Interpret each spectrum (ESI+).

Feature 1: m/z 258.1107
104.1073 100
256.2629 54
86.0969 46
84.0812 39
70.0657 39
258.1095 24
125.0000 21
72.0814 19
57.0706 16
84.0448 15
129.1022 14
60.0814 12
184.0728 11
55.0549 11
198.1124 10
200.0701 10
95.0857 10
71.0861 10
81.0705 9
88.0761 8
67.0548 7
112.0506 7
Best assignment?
The ion is C8H21NO6P+. (p = 0.92). Eluted at 1.2 min.
Peaks:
  55.0549 = C4H7+
  57.0706 = C4H9+
  60.0814 = C3H10N+
  67.0548 = C5H7+
  70.0657 = C4H8N+
  71.0861 = C5H11+
  72.0814 = C4H10N+
  81.0705 = C6H9+
  84.0448 = C4H6NO+
  84.0812 = C5H10N+
  86.0969 = C5H12N+
  88.0761 = C4H10NO+
  95.0857 = C7H11+
  104.1073 = C5H14NO+
  125.0000 = C2H6O4P+
  184.0728 = C5H15NO4P+
  258.1095 = C8H21NO6P+ (precursor)

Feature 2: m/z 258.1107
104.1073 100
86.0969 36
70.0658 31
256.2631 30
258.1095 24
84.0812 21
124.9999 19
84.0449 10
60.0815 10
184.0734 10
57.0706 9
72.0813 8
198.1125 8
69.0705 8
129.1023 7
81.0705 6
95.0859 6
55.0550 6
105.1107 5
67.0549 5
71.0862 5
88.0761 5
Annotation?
The ion is C8H21NO6P+. (p = 0.92). Eluted at 1.0 min.
Peaks:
  55.0550 = C4H7+
  57.0706 = C4H9+
  60.0815 = C3H10N+
  67.0549 = C5H7+
  69.0705 = C5H9+
  70.0658 = C4H8N+
  71.0862 = C5H11+
  72.0813 = C4H10N+
  81.0705 = C6H9+
  84.0449 = C4H6NO+
  84.0812 = C5H10N+
  86.0969 = C5H12N+
  88.0761 = C4H10NO+
  95.0859 = C7H11+
  104.1073 = C5H14NO+
  124.9999 = C2H6O4P+
  184.0734 = C5H15NO4P+
  258.1095 = C8H21NO6P+ (precursor)

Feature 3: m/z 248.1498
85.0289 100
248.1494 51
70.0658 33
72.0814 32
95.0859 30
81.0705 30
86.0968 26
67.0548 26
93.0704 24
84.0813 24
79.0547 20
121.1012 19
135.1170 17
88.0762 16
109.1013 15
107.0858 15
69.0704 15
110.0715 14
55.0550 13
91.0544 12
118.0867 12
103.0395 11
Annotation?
acylcarnitine; CAR 4:0;O; C11H21NO5; [M+H]+. The places of the oxygens and of any double bond are not determined. Eluted at 1.4 min.
Peaks:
  55.0550 = C4H7+
  67.0548 = C5H7+
  69.0704 = C5H9+
  70.0658 = C4H8N+
  72.0814 = C4H10N+
  79.0547 = C6H7+
  81.0705 = C6H9+
  84.0813 = C5H10N+
  85.0289 = C4H5O2+
  86.0968 = C5H12N+
  88.0762 = C4H10NO+
  91.0544 = C7H7+
  93.0704 = C7H9+
  95.0859 = C7H11+
  103.0395 = C4H7O3+
  107.0858 = C8H11+
  109.1013 = C8H13+
  118.0867 = C5H12NO2+
  121.1012 = C9H13+
  135.1170 = C10H15+
  248.1494 = C11H22NO5+ (precursor)

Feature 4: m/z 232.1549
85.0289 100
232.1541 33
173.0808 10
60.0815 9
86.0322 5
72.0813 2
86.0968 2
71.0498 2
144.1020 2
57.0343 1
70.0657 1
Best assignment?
C11H21NO4, seen as [M+H]+: CAR 4:0. The spectrum gives chain length, not branching or attachment site. Compound class: acylcarnitine. Eluted at 1.4 min.
Peaks:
  60.0815 = C3H10N+
  71.0498 = C4H7O+
  85.0289 = C4H5O2+
  144.1020 = C7H14NO2+
  173.0808 = C8H13O4+
  232.1541 = C11H22NO4+ (precursor)

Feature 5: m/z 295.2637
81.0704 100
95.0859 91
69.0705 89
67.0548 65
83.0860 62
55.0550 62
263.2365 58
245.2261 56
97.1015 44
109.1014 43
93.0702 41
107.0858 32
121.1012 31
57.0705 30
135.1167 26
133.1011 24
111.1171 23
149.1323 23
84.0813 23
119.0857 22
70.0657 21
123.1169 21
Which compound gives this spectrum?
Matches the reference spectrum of FA 18:1;O methyl ester: C19H36O3, ion [M+H-H2O]+. (fatty acid ester). Eluted at 1.4 min.
Peaks:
  55.0550 = C4H7+
  57.0705 = C4H9+
  67.0548 = C5H7+
  69.0705 = C5H9+
  81.0704 = C6H9+
  83.0860 = C6H11+
  93.0702 = C7H9+
  95.0859 = C7H11+
  97.1015 = C7H13+
  107.0858 = C8H11+
  109.1014 = C8H13+
  111.1171 = C8H15+
  119.0857 = C9H11+
  121.1012 = C9H13+
  123.1169 = C9H15+
  133.1011 = C10H13+
  135.1167 = C10H15+
  149.1323 = C11H17+
  245.2261 = C18H29+
  263.2365 = C18H31O+

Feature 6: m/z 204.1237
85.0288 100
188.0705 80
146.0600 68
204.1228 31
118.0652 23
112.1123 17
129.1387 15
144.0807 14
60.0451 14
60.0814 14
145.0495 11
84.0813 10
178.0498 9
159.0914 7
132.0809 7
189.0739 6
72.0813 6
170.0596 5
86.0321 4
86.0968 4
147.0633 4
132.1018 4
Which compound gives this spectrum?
The ion is C9H18NO4+. (p = 0.99). Eluted at 1.4 min.
Peaks:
  60.0451 = C2H6NO+
  60.0814 = C3H10N+
  72.0813 = C4H10N+
  84.0813 = C5H10N+
  85.0288 = C4H5O2+
  86.0968 = C5H12N+
  112.1123 = C7H14N+
  118.0652 = C8H8N+
  132.0809 = C9H10N+
  145.0495 = C6H9O4+
  204.1228 = C9H18NO4+ (precursor)

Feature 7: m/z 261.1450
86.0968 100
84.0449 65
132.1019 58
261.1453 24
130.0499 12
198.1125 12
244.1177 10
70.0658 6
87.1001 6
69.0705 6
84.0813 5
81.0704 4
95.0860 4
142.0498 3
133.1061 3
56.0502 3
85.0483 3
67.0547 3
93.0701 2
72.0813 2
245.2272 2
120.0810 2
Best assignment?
gamma-Glutamylleucine, C11H20N2O5, [M+H]+, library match (level 2). SMILES CC(C)CC(NC(=O)CCC(N)C(=O)O)C(=O)O Stereochemistry is not determined. Class: Carboxylic acids and derivatives. Eluted at 1.5 min.
Peaks:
  56.0502 = C3H6N+
  84.0449 = C4H6NO+
  86.0968 = C5H12N+
  130.0499 = C5H8NO3+
  132.1019 = C6H14NO2+
  142.0498 = C6H8NO3+
  198.1125 = C10H16NO3+
  244.1177 = C11H18NO5+
  261.1453 = C11H21N2O5+ (precursor)

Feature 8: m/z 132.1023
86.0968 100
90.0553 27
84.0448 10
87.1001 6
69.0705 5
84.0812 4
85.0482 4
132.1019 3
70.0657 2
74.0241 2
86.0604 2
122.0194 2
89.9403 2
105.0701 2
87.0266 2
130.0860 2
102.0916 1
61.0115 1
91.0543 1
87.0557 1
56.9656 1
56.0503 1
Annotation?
The ion is C6H14NO2+. Class: Carboxylic acids and derivatives. Possibly formed in the source. (p = 1.00). Eluted at 1.3 min.
Peaks:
  69.0705 = C5H9+
  84.0448 = C4H6NO+
  86.0968 = C5H12N+
  90.0553 = C3H8NO2+
  132.1019 = C6H14NO2+ (precursor)

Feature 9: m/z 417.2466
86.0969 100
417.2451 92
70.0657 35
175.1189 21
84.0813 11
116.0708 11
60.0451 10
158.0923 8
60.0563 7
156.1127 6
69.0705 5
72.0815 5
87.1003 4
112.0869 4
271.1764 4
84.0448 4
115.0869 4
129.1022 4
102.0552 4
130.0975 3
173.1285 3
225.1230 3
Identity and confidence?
C17H33N6O6+; most likely C17H32N6O6 as [M+H]+. No structure assigned. Class: Polypeptides. (p = 1.00). Eluted at 1.5 min.
Peaks:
  60.0451 = C2H6NO+
  69.0705 = C5H9+
  70.0657 = C4H8N+
  72.0815 = C4H10N+
  84.0448 = C4H6NO+
  84.0813 = C5H10N+
  86.0969 = C5H12N+
  112.0869 = C5H10N3+
  116.0708 = C5H10NO2+
  156.1127 = C7H14N3O+
  158.0923 = C6H12N3O2+
  175.1189 = C6H15N4O2+
  271.1764 = C12H23N4O3+
  417.2451 = C17H33N6O6+ (precursor)

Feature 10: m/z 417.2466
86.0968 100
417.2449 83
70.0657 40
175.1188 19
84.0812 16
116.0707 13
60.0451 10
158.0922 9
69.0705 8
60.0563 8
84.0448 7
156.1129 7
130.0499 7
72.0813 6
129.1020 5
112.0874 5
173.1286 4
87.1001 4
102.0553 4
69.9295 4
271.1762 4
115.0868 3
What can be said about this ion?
C17H33N6O6+; most likely C17H32N6O6 as [M+H]+. No structure assigned. Class: Polypeptides. (p = 0.99). Eluted at 1.3 min.
Peaks:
  60.0451 = C2H6NO+
  69.0705 = C5H9+
  70.0657 = C4H8N+
  72.0813 = C4H10N+
  84.0448 = C4H6NO+
  84.0812 = C5H10N+
  86.0968 = C5H12N+
  112.0874 = C5H10N3+
  116.0707 = C5H10NO2+
  129.1020 = C6H13N2O+
  130.0499 = C5H8NO3+
  156.1129 = C7H14N3O+
  158.0922 = C6H12N3O2+
  173.1286 = C8H17N2O2+
  175.1188 = C6H15N4O2+
  417.2449 = C17H33N6O6+ (precursor)

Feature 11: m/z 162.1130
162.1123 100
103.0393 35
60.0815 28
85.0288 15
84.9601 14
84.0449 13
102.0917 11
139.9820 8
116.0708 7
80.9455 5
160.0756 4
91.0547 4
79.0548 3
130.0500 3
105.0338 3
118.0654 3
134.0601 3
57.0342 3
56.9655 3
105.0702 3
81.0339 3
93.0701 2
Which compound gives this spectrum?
The ion is C7H16NO3+. (p = 1.00). Eluted at 1.5 min.
Peaks:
  57.0342 = C3H5O+
  60.0815 = C3H10N+
  79.0548 = C6H7+
  81.0339 = C5H5O+
  84.0449 = C4H6NO+
  85.0288 = C4H5O2+
  91.0547 = C7H7+
  102.0917 = C5H12NO+
  103.0393 = C4H7O3+
  116.0708 = C5H10NO2+
  162.1123 = C7H16NO3+ (precursor)

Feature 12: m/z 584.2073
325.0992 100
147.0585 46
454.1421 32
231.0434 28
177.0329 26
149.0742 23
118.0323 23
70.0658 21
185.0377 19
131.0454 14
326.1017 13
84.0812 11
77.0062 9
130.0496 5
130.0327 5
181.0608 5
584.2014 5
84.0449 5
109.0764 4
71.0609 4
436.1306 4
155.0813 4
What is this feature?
C21H38N5O10S2+; most likely C21H37N5O10S2 as [M+H]+. No structure assigned. (p = 0.94). Eluted at 1.3 min.
Peaks:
  70.0658 = C4H8N+
  71.0609 = C3H7N2+
  77.0062 = C2H5OS+
  84.0449 = C4H6NO+
  84.0812 = C5H10N+
  109.0764 = C6H9N2+
  118.0323 = C4H8NOS+
  130.0327 = C5H8NOS+
  130.0496 = C5H8NO3+
  131.0454 = C4H7N2O3+
  147.0585 = C5H11N2OS+
  149.0742 = C5H13N2OS+
  155.0813 = C7H11N2O2+
  177.0329 = C5H9N2O3S+
  181.0608 = C8H9N2O3+
  185.0377 = C7H9N2O2S+
  584.2014 = C21H38N5O10S2+ (precursor)
Possible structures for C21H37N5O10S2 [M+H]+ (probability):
  CC(C)(CO)C(O)C(=O)NCCC(=O)NCCSSCC(NC(=O)CCC(N)C(=O)O)C(=O)NCC(=O)O (in silico): 0.23
  not listed: 0.77

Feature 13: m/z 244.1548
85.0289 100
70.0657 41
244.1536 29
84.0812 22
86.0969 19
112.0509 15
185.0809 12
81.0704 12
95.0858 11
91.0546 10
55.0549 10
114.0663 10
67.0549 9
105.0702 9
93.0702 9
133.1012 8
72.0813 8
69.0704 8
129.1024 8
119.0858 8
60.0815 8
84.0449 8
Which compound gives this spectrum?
acylcarnitine; CAR 5:1; C12H21NO4; [M+H]+. The chain is known only by its carbons and double bonds. Eluted at 1.4 min.
Peaks:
  55.0549 = C4H7+
  60.0815 = C3H10N+
  67.0549 = C5H7+
  69.0704 = C5H9+
  70.0657 = C4H8N+
  72.0813 = C4H10N+
  81.0704 = C6H9+
  84.0449 = C4H6NO+
  84.0812 = C5H10N+
  85.0289 = C4H5O2+
  86.0969 = C5H12N+
  91.0546 = C7H7+
  93.0702 = C7H9+
  95.0858 = C7H11+
  105.0702 = C8H9+
  119.0858 = C9H11+
  133.1012 = C10H13+
  185.0809 = C9H13O4+
  244.1536 = C12H22NO4+ (precursor)

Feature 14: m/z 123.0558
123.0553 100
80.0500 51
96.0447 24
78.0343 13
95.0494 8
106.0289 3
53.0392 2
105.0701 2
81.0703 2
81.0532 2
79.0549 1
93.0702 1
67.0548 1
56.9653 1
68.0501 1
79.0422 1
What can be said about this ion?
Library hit: Nicotinamide; C6H6N2O; [M+H]+; NC(=O)c1cccnc1. The spectrum does not separate it from Isonicotinamide (NC(=O)c1ccncc1). (Organoheterocyclic compounds / Pyridines and derivatives). Eluted at 1.3 min.
Peaks:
  53.0392 = C4H5+
  78.0343 = C5H4N+
  80.0500 = C5H6N+
  96.0447 = C5H6NO+
  106.0289 = C6H4NO+
  123.0553 = C6H7N2O+ (precursor)

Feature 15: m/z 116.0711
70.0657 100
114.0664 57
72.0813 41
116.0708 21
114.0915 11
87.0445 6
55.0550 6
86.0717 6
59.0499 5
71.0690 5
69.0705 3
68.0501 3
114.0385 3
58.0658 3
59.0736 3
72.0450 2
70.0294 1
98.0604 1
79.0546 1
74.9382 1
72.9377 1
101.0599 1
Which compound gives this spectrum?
C5H10NO2+; most likely C5H9NO2 as [M+H]+. No structure assigned. Class: Carboxylic acids and derivatives. (p = 0.96). Eluted at 1.4 min.
Peaks:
  55.0550 = C4H7+
  59.0499 = C3H7O+
  70.0657 = C4H8N+
  72.0813 = C4H10N+
  87.0445 = C4H7O2+
  116.0708 = C5H10NO2+ (precursor)
Possible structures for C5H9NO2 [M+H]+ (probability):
  Proline, O=C(O)C1CCCN1: 0.34
  2-imino-3-methylbutanoic acid, CC(C)C(=N)C(=O)O: 0.04
  2-(prop-1-enylamino)acetic acid, CC=CNCC(=O)O: 0.03
  not listed: 0.59

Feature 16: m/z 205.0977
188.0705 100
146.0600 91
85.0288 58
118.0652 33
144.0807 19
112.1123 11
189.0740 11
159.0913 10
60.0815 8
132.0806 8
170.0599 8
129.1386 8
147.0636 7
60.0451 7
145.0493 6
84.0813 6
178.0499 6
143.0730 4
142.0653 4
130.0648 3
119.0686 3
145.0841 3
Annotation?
[M+H]+ of C11H12N2O2. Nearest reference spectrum Tryptophan, NC(Cc1c[nH]c2ccccc12)C(=O)O; the fit is partial, so an isomer is as likely. The isomer O=C(O)CNCc1c[nH]c2ccccc12 fits about as well. (Indoles and derivatives). Eluted at 1.4 min.
Peaks:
  118.0652 = C8H8N+
  130.0648 = C9H8N+
  132.0806 = C9H10N+
  142.0653 = C10H8N+
  144.0807 = C10H10N+
  146.0600 = C9H8NO+
  159.0913 = C10H11N2+
  170.0599 = C11H8NO+
  188.0705 = C11H10NO2+

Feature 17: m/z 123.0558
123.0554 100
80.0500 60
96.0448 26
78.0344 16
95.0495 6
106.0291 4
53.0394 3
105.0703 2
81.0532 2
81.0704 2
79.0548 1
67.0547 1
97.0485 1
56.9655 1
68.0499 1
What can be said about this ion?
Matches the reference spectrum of Nicotinamide. Formula C6H6N2O, ion [M+H]+, structure c1ncccc1C(N)=O. A positional isomer or stereoisomer could give the same spectrum. (Pyridines and derivatives). Eluted at 1.1 min.
Peaks:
  53.0394 = C4H5+
  78.0344 = C5H4N+
  80.0500 = C5H6N+
  96.0448 = C5H6NO+
  106.0291 = C6H4NO+
  123.0554 = C6H7N2O+ (precursor)

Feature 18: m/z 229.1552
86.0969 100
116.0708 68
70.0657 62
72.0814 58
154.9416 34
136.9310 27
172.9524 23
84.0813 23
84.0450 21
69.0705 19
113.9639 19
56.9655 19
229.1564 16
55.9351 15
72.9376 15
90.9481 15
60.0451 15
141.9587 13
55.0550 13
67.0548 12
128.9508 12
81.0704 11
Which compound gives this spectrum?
The ion is C11H21N2O3+. Class: Carboxylic acids and derivatives. (p = 0.98). Eluted at 1.5 min.
Peaks:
  55.0550 = C4H7+
  60.0451 = C2H6NO+
  67.0548 = C5H7+
  69.0705 = C5H9+
  70.0657 = C4H8N+
  72.0814 = C4H10N+
  81.0704 = C6H9+
  84.0450 = C4H6NO+
  84.0813 = C5H10N+
  86.0969 = C5H12N+
  116.0708 = C5H10NO2+
  229.1564 = C11H21N2O3+ (precursor)

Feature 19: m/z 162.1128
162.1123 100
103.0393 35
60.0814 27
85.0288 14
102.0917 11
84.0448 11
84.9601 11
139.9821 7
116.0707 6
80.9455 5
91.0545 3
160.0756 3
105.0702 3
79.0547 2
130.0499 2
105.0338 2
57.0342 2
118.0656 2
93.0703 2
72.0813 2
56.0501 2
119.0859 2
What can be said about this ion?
The ion is C7H16NO3+. (p = 1.00). Eluted at 1.3 min.
Peaks:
  56.0501 = C3H6N+
  57.0342 = C3H5O+
  60.0814 = C3H10N+
  72.0813 = C4H10N+
  79.0547 = C6H7+
  84.0448 = C4H6NO+
  85.0288 = C4H5O2+
  91.0545 = C7H7+
  102.0917 = C5H12NO+
  103.0393 = C4H7O3+
  116.0707 = C5H10NO2+
  162.1123 = C7H16NO3+ (precursor)

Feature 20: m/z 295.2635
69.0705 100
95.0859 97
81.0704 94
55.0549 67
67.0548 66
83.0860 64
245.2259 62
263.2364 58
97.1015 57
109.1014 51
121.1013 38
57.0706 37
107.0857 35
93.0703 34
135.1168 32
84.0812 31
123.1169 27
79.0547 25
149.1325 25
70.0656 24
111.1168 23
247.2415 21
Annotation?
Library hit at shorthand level: FA 18:1;O methyl ester | C19H36O3 | [M+H-H2O]+. Compound class: fatty acid ester. Eluted at 1.2 min.
Peaks:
  55.0549 = C4H7+
  57.0706 = C4H9+
  67.0548 = C5H7+
  69.0705 = C5H9+
  79.0547 = C6H7+
  81.0704 = C6H9+
  83.0860 = C6H11+
  93.0703 = C7H9+
  95.0859 = C7H11+
  97.1015 = C7H13+
  107.0857 = C8H11+
  109.1014 = C8H13+
  111.1168 = C8H15+
  121.1013 = C9H13+
  123.1169 = C9H15+
  135.1168 = C10H15+
  149.1325 = C11H17+
  245.2259 = C18H29+
  263.2364 = C18H31O+

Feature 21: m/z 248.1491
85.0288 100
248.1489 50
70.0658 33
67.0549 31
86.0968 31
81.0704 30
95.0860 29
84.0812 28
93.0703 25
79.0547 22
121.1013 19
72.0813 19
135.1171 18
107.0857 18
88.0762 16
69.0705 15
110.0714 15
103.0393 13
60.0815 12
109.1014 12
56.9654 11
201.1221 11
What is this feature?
[M+H]+ of CAR 4:0;O, C11H21NO5 (rule-based lipid annotation). The places of the oxygens and of any double bond are not determined. Eluted at 1.2 min.
Peaks:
  60.0815 = C3H10N+
  67.0549 = C5H7+
  69.0705 = C5H9+
  70.0658 = C4H8N+
  72.0813 = C4H10N+
  79.0547 = C6H7+
  81.0704 = C6H9+
  84.0812 = C5H10N+
  85.0288 = C4H5O2+
  86.0968 = C5H12N+
  88.0762 = C4H10NO+
  93.0703 = C7H9+
  95.0860 = C7H11+
  103.0393 = C4H7O3+
  107.0857 = C8H11+
  109.1014 = C8H13+
  121.1013 = C9H13+
  135.1171 = C10H15+
  248.1489 = C11H22NO5+ (precursor)

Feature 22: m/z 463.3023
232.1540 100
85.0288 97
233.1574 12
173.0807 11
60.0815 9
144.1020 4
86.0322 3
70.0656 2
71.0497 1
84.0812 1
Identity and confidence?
The ion is C22H43N2O8+. (p = 0.97). Eluted at 1.1 min.
Peaks:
  60.0815 = C3H10N+
  85.0288 = C4H5O2+
  144.1020 = C7H14NO2+
  173.0807 = C8H13O4+
  232.1540 = C11H22NO4+

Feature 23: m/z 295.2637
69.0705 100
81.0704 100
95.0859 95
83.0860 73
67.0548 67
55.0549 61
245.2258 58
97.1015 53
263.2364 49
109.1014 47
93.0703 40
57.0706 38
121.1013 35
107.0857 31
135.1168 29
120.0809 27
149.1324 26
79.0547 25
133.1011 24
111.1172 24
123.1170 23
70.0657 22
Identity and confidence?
[M+H-H2O]+ of FA 18:1;O methyl ester, C19H36O3; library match, given at the level the spectrum supports. Class: fatty acid ester. Eluted at 1.6 min.
Peaks:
  55.0549 = C4H7+
  57.0706 = C4H9+
  67.0548 = C5H7+
  69.0705 = C5H9+
  79.0547 = C6H7+
  81.0704 = C6H9+
  83.0860 = C6H11+
  93.0703 = C7H9+
  95.0859 = C7H11+
  97.1015 = C7H13+
  107.0857 = C8H11+
  109.1014 = C8H13+
  111.1172 = C8H15+
  121.1013 = C9H13+
  123.1170 = C9H15+
  133.1011 = C10H13+
  135.1168 = C10H15+
  149.1324 = C11H17+
  245.2258 = C18H29+
  263.2364 = C18H31O+

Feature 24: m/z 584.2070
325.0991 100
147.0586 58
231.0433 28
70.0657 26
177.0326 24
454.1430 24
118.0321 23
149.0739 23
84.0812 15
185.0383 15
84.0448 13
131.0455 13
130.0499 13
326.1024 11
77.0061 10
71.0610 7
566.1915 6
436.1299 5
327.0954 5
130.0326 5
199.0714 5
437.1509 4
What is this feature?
C21H38N5O10S2+; most likely C21H37N5O10S2 as [M+H]+. No structure assigned. (p = 0.94). Eluted at 1.5 min.
Peaks:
  70.0657 = C4H8N+
  71.0610 = C3H7N2+
  77.0061 = C2H5OS+
  84.0448 = C4H6NO+
  84.0812 = C5H10N+
  118.0321 = C4H8NOS+
  130.0326 = C5H8NOS+
  130.0499 = C5H8NO3+
  131.0455 = C4H7N2O3+
  147.0586 = C5H11N2OS+
  149.0739 = C5H13N2OS+
  199.0714 = C8H11N2O4+
  231.0433 = C8H11N2O4S+
  454.1430 = C15H28N5O7S2+
Possible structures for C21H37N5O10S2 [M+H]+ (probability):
  CC(C)(CO)C(O)C(=O)NCCC(=O)NCCSSCC(NC(=O)CCC(N)C(=O)O)C(=O)NCC(=O)O (in silico): 0.23
  not listed: 0.77

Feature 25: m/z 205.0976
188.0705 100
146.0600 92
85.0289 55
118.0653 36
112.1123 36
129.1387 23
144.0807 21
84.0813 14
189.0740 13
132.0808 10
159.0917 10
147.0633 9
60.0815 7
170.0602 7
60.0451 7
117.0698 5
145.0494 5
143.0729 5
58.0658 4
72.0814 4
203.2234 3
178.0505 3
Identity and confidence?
C11H12N2O2, [M+H]+: Tryptophan or an isomer (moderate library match). NC(Cc1c[nH]c2ccccc12)C(=O)O Ambiguous: O=C(O)CNCc1c[nH]c2ccccc12 fits too. (Organoheterocyclic compounds > Indoles and derivatives). Eluted at 1.0 min.
Peaks:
  117.0698 = C9H9+
  118.0653 = C8H8N+
  132.0808 = C9H10N+
  144.0807 = C10H10N+
  146.0600 = C9H8NO+
  159.0917 = C10H11N2+
  170.0602 = C11H8NO+
  188.0705 = C11H10NO2+

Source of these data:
Source: Mus musculus
MS platform: Q Exactive Plus
Study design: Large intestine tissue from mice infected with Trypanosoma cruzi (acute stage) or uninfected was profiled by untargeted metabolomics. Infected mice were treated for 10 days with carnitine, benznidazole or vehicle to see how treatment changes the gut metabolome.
Material: large intestine tissue
Treatment: carnitine
Time: 10 days of treatment
Health: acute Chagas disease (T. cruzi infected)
Intestine segment position: B
Study: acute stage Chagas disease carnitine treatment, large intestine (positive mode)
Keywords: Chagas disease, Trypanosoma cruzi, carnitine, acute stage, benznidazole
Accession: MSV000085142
